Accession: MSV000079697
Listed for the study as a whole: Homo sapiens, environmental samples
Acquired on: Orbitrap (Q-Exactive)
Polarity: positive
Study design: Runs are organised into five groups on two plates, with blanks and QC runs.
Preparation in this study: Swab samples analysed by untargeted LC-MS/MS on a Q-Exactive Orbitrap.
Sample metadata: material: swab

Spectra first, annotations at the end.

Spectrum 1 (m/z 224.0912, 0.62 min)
87.0445	5	C4H7O2+ (loss of C7H7NO2)
91.0546	3
95.0495	4	C6H7O+ (loss of C5H7NO3)
99.0446	3
103.0394	5	C4H7O3+ (loss of C7H7NO)
105.0702	4	C8H9+ (loss of C3H5NO4)
109.0651	3
132.0809	50	C9H10N+ (loss of C2H4O4)
133.0843	5
155.9745	5
163.0966	6
164.1069	5
177.9565	3
178.0862	100	C10H12NO2+ (loss of CH2O2)
179.0900	13
190.0495	4	C10H8NO3+ (loss of CH6O)
200.9722	4
224.0909	14	precursor
Spectrum 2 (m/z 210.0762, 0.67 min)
87.0446	15	C4H7O2+ (loss of C6H5NO2)
89.0602	7	C4H9O2+ (loss of C6H3NO2)
103.0393	17	C4H7O3+ (loss of C6H5NO)
103.0757	3
105.0337	4	C7H5O+ (loss of C3H7NO3)
110.0547	6
147.0440	14	C9H7O2+ (loss of CH5NO2)
149.0233	96	C8H5O3+ (loss of C2H7NO)
149.0593	8	C9H9O2+ (loss of CH3NO2)
150.0267	11
163.0964	6
174.0549	100	C10H8NO2+ (loss of 2 H2O)
175.0584	13
189.0067	3
192.0653	17	C10H10NO3+ (loss of H2O)
193.0493	4
207.0176	3
210.0760	7	precursor
Spectrum 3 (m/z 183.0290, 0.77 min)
87.0446	7
95.0496	6	C6H7O+ (loss of C2O4)
95.0860	3
97.0652	3
98.0605	19
99.0445	4	C5H7O2+ (loss of C3O3)
102.0917	7
109.0651	4
113.9639	12
121.0649	4
123.0443	3
123.0806	4
125.0598	5
131.9743	5
138.0913	9
165.0182	100	C8H5O4+ (loss of H2O)
166.0215	10
166.0860	17
Spectrum 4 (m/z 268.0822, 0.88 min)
85.0296	10
89.0611	12
99.0454	11
102.0554	100	C4H8NO2+ (loss of C8H6O4)
103.0403	13
120.0658	70	C4H10NO3+ (loss of C8H4O3)
125.0613	10
136.0634	20
149.0235	77	C8H5O3+ (loss of C4H9NO3)
150.0284	10
167.0722	11
186.0570	12
204.0682	11
209.0817	13	C11H13O4+ (loss of CHNO2)
211.1443	14
235.1206	10
250.0753	11
251.0933	20
Spectrum 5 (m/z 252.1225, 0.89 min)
81.0711	4
87.0445	10	C4H7O2+ (loss of C9H11NO2)
89.0602	10	C4H9O2+ (loss of C9H9NO2)
95.0506	6
102.0554	26	C4H8NO2+ (loss of C9H10O2)
103.0393	24	C4H7O3+ (loss of C9H11NO)
116.0724	5
120.0810	15	C8H10N+ (loss of C5H8O4)
133.0878	5
149.0234	20	C8H5O3+ (loss of C5H13NO)
166.0865	21	C9H12NO2+ (loss of C4H6O2)
193.0496	100	C10H9O4+ (loss of C3H9N)
194.0529	15
207.1162	5
217.0164	7
229.0054	8
247.0167	5
252.1227	48	precursor
Spectrum 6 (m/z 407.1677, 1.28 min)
89.0602	88	C4H9O2+
98.9856	8
120.0824	6
123.0450	6	C7H7O2+
125.0000	100	C2H6O4P+
133.0860	56	C6H13O3+
134.0909	7
151.0409	10
167.0719	6
169.0260	37	C4H10O5P+
177.1142	7
213.0552	9	C13H9O3+ (loss of CH23O8P)
231.0654	3
238.9887	3
257.0820	7
283.1798	7
287.1496	7
303.0909	13
Spectrum 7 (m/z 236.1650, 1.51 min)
87.0446	7	C4H7O2+ (loss of C10H15N)
91.0547	73	C7H7+ (loss of C7H15NO2)
92.0580	5
95.0496	9	C6H7O+ (loss of C8H15NO)
99.0454	4
101.0602	7	C5H9O2+ (loss of C9H13N)
109.0652	6	C7H9O+ (loss of C7H13NO)
121.0649	5	C8H9O+ (loss of C6H13NO)
144.1037	21
146.0616	4
149.0232	6
190.1226	13	C12H16NO+ (loss of C2H6O)
192.0688	5
201.0182	7
219.0323	4
219.1047	5
220.1001	4
236.1644	100	precursor
Spectrum 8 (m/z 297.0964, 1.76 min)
75.0447	4
81.0341	3
87.0446	11	C4H7O2+
149.0234	100	C8H5O3+ (loss of C6H12O4)
150.0267	10
175.0967	2
182.0575	2
197.0808	6	C10H13O4+ (loss of C4H4O3)
205.0495	8	C11H9O4+ (loss of C3H8O3)
221.0805	2
223.0602	13	C11H11O5+ (loss of C3H6O2)
224.0637	2
251.0952	2
263.0912	8
281.1060	2

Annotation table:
1 (224.0912): C11H14NO4+; most likely C11H13NO4 as [M+H]+. No structure assigned.
Candidates for C11H13NO4 [M+H]+, with the chance of each: 2-(carboxymethylamino)-3-phenylpropanoic acid, O=C(O)CNC(Cc1ccccc1)C(=O)O: 0.11; none of these: 0.89
2 (210.0762): The ion is C10H12NO4+.
3 (183.0290): C8H7O5+; most likely C8H6O5 as [M+H]+. No structure assigned.
4 (268.0822): C12H14NO6+; most likely C12H13NO6 as [M+H]+. No structure assigned. Likely class: Benzene and substituted derivatives.
Candidates for C12H13NO6 [M+H]+, with the chance of each: NC(CCOC(=O)c1ccccc1C(=O)O)C(=O)O (in silico): 0.10; CC(O)C(NC(=O)c1ccccc1C(=O)O)C(=O)O: 0.09; none of these: 0.81
5 (252.1225): The ion is C13H18NO4+.
6 (407.1677): C14H32O11P+; most likely C14H31O11P as [M+H]+. No structure assigned. Likely class: Organic phosphoric acids and derivatives.
Candidates for C14H31O11P [M+H]+, with the chance of each: O=P(O)(O)OCCOCCOCCOCCOCCOCCOCCO (in silico): 0.20; none of these: 0.80
7 (236.1650): The ion is C14H22NO2+.
8 (297.0964): The ion is C14H17O7+. Likely class: Benzene and substituted derivatives.
